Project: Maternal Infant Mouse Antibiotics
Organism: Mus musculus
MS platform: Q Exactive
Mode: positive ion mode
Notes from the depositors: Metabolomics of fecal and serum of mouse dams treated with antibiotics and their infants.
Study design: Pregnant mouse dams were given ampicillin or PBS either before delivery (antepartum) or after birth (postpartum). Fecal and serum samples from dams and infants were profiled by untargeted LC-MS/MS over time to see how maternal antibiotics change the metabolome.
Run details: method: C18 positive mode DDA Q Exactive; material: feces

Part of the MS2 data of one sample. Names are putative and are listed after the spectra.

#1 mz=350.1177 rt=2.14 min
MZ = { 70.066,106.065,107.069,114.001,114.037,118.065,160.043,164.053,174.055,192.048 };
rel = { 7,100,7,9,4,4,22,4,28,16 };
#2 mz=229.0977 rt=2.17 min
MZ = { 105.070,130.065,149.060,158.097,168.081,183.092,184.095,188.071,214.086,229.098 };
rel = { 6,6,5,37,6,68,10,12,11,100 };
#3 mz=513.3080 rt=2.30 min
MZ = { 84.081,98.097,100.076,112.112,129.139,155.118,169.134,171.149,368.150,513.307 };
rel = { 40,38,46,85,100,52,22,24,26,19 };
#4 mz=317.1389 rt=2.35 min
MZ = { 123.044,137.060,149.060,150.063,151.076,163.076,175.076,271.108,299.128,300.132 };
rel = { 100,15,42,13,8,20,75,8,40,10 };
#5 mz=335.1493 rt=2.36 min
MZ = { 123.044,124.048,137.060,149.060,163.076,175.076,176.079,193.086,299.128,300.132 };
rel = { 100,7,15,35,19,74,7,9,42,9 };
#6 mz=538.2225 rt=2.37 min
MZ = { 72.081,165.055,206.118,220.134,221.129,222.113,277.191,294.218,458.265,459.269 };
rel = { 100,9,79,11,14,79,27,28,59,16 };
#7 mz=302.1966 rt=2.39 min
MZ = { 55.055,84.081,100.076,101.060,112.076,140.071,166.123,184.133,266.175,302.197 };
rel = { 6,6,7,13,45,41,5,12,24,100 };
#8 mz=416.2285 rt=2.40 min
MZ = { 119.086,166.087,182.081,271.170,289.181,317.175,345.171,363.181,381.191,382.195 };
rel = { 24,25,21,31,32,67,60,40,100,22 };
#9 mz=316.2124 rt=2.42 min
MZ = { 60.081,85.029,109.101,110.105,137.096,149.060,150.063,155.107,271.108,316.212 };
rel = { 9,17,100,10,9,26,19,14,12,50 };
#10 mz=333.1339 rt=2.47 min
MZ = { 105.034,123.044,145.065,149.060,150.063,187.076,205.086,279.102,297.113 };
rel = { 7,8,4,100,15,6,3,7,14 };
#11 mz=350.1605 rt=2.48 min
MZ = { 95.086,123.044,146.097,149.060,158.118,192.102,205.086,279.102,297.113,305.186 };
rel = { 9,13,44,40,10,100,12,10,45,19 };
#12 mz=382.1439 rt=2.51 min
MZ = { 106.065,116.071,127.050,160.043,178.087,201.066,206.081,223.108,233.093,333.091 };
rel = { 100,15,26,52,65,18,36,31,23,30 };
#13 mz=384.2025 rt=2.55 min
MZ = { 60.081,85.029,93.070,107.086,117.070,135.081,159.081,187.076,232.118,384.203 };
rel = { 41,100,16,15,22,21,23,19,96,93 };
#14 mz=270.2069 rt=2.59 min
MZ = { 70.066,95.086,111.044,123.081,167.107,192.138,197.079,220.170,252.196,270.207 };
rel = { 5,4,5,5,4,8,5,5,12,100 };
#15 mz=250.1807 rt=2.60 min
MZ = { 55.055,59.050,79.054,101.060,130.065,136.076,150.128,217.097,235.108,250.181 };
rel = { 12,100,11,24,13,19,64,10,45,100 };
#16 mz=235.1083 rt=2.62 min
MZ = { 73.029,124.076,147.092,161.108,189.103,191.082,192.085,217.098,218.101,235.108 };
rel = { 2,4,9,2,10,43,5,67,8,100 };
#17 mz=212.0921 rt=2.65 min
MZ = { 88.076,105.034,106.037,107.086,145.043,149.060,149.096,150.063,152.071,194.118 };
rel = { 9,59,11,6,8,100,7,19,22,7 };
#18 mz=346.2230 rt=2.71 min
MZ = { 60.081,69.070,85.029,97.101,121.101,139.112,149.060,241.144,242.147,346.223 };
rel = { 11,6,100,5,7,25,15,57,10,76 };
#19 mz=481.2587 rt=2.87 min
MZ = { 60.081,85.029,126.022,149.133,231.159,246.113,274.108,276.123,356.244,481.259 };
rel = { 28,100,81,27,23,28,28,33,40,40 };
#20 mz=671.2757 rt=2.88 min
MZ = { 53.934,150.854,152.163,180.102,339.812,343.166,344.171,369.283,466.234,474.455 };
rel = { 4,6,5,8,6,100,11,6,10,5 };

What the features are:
1 (350.1177): Level 2: Ampicillin | C16H19N3O4S | [M+H]+ | CC1(C)SC2C(NC(=O)C(N)c3ccccc3)C(=O)N2C1C(=O)O Isomers are not excluded.
Fragment ions: 192.048: C10H10NOS+ loss of C6H10N2O3; 174.055: C10H8NO2+ loss of C6H12N2O2S; 164.053: C9H10NS+ loss of C7H10N2O4; 160.043: C6H10NO2S+ loss of C10H10N2O2; 118.065: C8H8N+; 114.037: C5H8NS+; 114.001: C4H4NOS+; 106.065: C7H8N+ (*C(N)c1ccccc1); 70.066: C4H8N+
2 (229.0977): The ion is C13H13N2O2+. (p = 1.00).
Fragment ions: 229.098: precursor; 188.071: C11H10NO2+ loss of C2H3N; 183.092: C12H11N2+ loss of CH2O2; 168.081: C12H10N+ loss of CH3NO2; 158.097: C11H12N+ loss of C2HNO2; 149.060: C9H9O2+ loss of C4H4N2; 130.065: C9H8N+ loss of C4H5NO2; 105.070: C8H9+ loss of C5H4N2O2
3 (513.3080): The ion is C28H41N4O5+. This ion alone may not settle the call. (p = 0.91).
Fragment ions: 513.307: precursor; 368.150: C21H22NO5+ loss of C7H19N3; 171.149: C9H19N2O+; 169.134: C9H17N2O+; 155.118: C8H15N2O+; 129.139: C7H17N2+; 112.112: C7H14N+; 100.076: C5H10NO+; 98.097: C6H12N+; 84.081: C5H10N+
4 (317.1389): The ion is C18H21O5+.
Fragment ions: 299.128: C18H19O4+ loss of H2O; 175.076: C11H11O2+ loss of C7H10O3; 163.076: C10H11O2+ loss of C8H10O3; 151.076: C9H11O2+ loss of C9H10O3; 149.060: C9H9O2+ loss of C9H12O3; 137.060: C8H9O2+ loss of C10H12O3; 123.044: C7H7O2+ loss of C11H14O3
5 (335.1493): C18H23O6+; most likely C18H22O6 as [M+H]+. No structure assigned.
Fragment ions: 299.128: C18H19O4+ loss of 2 H2O; 193.086: C11H13O3+ loss of C7H10O3; 175.076: C11H11O2+ loss of C7H12O4; 163.076: C10H11O2+ loss of C8H12O4; 149.060: C9H9O2+ loss of C9H14O4; 137.060: C8H9O2+ loss of C10H14O4; 123.044: C7H7O2+
6 (538.2225): C25H36N3O8S+; most likely C25H35N3O8S as [M+H]+. No structure assigned. (p = 0.93).
Fragment ions: 458.265: C25H36N3O5+ loss of SO3; 294.218: C16H28N3O2+; 277.191: C16H25N2O2+; 222.113: C12H16NO3+; 221.129: C12H17N2O2+; 220.134: C13H18NO2+; 206.118: C12H16NO2+; 165.055: C9H9O3+; 72.081: C4H10N+
7 (302.1966): C15H28NO5+; most likely C15H27NO5 as [M+H]+. No structure assigned.
Fragment ions: 302.197: precursor; 266.175: C15H24NO3+ loss of 2 H2O; 184.133: C10H18NO2+ loss of C5H10O3; 166.123: C10H16NO+ loss of C5H12O4; 140.071: C7H10NO2+ loss of C8H18O3; 112.076: C6H10NO+ loss of C9H18O4; 101.060: C5H9O2+; 100.076: C5H10NO+; 84.081: C5H10N+; 55.055: C4H7+
8 (416.2285): The ion is C20H34NO8+.
Fragment ions: 381.191: C20H29O7+ loss of H2O + NH3; 363.181: C20H27O6+ loss of 2 H2O + NH3; 345.171: C20H25O5+ loss of H9NO3; 317.175: C19H25O4+ loss of CH9NO4; 289.181: C18H25O3+ loss of C2H9NO5; 271.170: C18H23O2+ loss of C2H11NO6; 182.081: C9H12NO3+; 166.087: C9H12NO2+; 119.086: C9H11+
9 (316.2124): The ion is C16H30NO5+. (p = 0.92).
Fragment ions: 316.212: precursor; 155.107: C9H15O2+ loss of C7H15NO3; 149.060: C9H9O2+ loss of C7H21NO3; 137.096: C9H13O+ loss of C7H17NO4; 109.101: C8H13+; 85.029: C4H5O2+; 60.081: C3H10N+
10 (333.1339): Tentative composition C18H21O6+. (p = 0.82).
Fragment ions: 297.113: C18H17O4+ loss of 2 H2O; 279.102: C18H15O3+ loss of 3 H2O; 187.076: C12H11O2+ loss of C6H10O4; 149.060: C9H9O2+ loss of C9H12O4; 123.044: C7H7O2+; 105.034: C7H5O+
11 (350.1605): The ion is C18H24NO6+.
Fragment ions: 297.113: C18H17O4+ loss of 2 H2O + NH3; 279.102: C18H15O3+ loss of H9NO3; 205.086: C12H13O3+ loss of C6H11NO3; 192.102: C11H14NO2+ loss of C7H10O4; 158.118: C8H16NO2+ loss of C10H8O4; 149.060: C9H9O2+; 123.044: C7H7O2+; 95.086: C7H11+
12 (382.1439): C17H24N3O5S+; most likely C17H23N3O5S as [M+H]+. No structure assigned.
Candidates for C17H23N3O5S [M+H]+, with the chance of each: COC(=O)C(NC(=O)C(N)c1ccccc1)C1NC(C(=O)O)C(C)(C)S1 (in silico), p=14%; something else, p=86%
Fragment ions: 333.091: C16H17N2O4S+ loss of CH7NO; 233.093: C12H13N2O3+ loss of C5H11NO2S; 223.108: C11H15N2O3+ loss of C6H9NO2S; 206.081: C11H12NO3+ loss of C6H12N2O2S; 201.066: C11H9N2O2+ loss of C6H15NO3S; 178.087: C10H12NO2+; 160.043: C6H10NO2S+; 127.050: C5H7N2O2+; 116.071: C5H10NO2+; 106.065: C7H8N+
13 (384.2025): C19H30NO7+; most likely C19H29NO7 as [M+H]+. No structure assigned.
Fragment ions: 384.203: precursor; 232.118: C10H18NO5+ loss of C9H12O2; 187.076: C12H11O2+ loss of C7H19NO5; 159.081: C11H11O+; 135.081: C9H11O+; 117.070: C9H9+; 107.086: C8H11+; 93.070: C7H9+; 85.029: C4H5O2+; 60.081: C3H10N+
14 (270.2069): The ion is C15H28NO3+. (p = 0.98).
Fragment ions: 270.207: precursor; 252.196: C15H26NO2+ loss of H2O; 220.170: C14H22NO+ loss of CH6O2; 192.138: C12H18NO+ loss of C3H10O2; 167.107: C10H15O2+ loss of C5H13NO; 123.081: C8H11O+ loss of C7H17NO2; 111.044: C6H7O2+ loss of C9H21NO; 95.086: C7H11+ loss of C8H17NO3; 70.066: C4H8N+
15 (250.1807): The ion is C15H24NO2+. (p = 1.00).
Fragment ions: 250.181: precursor; 150.128: C10H16N+ loss of C5H8O2; 136.076: C8H10NO+ loss of C7H14O; 130.065: C9H8N+ loss of C6H16O2; 101.060: C5H9O2+ loss of C10H15N; 79.054: C6H7+ loss of C9H17NO2; 59.050: C3H7O+ loss of C12H17NO; 55.055: C4H7+ loss of C11H17NO2
16 (235.1083): The ion is C12H15N2O3+. (p = 1.00).
Fragment ions: 235.108: precursor; 217.098: C12H13N2O2+ loss of H2O; 191.082: C10H11N2O2+ loss of C2H4O; 189.103: C11H13N2O+ loss of CH2O2; 147.092: C9H11N2+ loss of C3H4O3; 124.076: C7H10NO+ loss of C5H5NO2
17 (212.0921): The ion is C10H14NO4+. (p = 0.99).
Fragment ions: 152.071: C8H10NO2+ loss of C2H4O2; 149.060: C9H9O2+ loss of CH5NO2; 107.086: C8H11+ loss of C2H3NO4; 105.034: C7H5O+ loss of C3H9NO3
18 (346.2230): acylcarnitine; CAR 10:1;O2; C17H31NO6; [M+H]+.
Fragment ions: 346.223: precursor; 241.144: C13H21O4+ loss of C4H11NO2; 149.060: C9H9O2+ loss of C8H23NO4; 139.112: C9H15O+; 121.101: C9H13+; 97.101: C7H13+; 85.029: C4H5O2+; 69.070: C5H9+; 60.081: C3H10N+
19 (481.2587): C21H41N2O8S+; most likely C21H40N2O8S as [M+H]+. No structure assigned. Class: Fatty Acyls. (p = 0.90).
Candidates for C21H40N2O8S [M+H]+, with the chance of each: C[N+](C)(C)CC(CC(=O)[O-])OC(=O)CCCCCCCCCCC(=O)NCCS(=O)(=O)O (in silico), p=22%; something else, p=78%
Fragment ions: 481.259: precursor; 356.244: C19H34NO5+ loss of C2H7NO3S; 246.113: C14H16NO3+; 231.159: C12H23O4+; 149.133: C11H17+; 126.022: C2H8NO3S+; 85.029: C4H5O2+; 60.081: C3H10N+
20 (671.2757): No annotation.
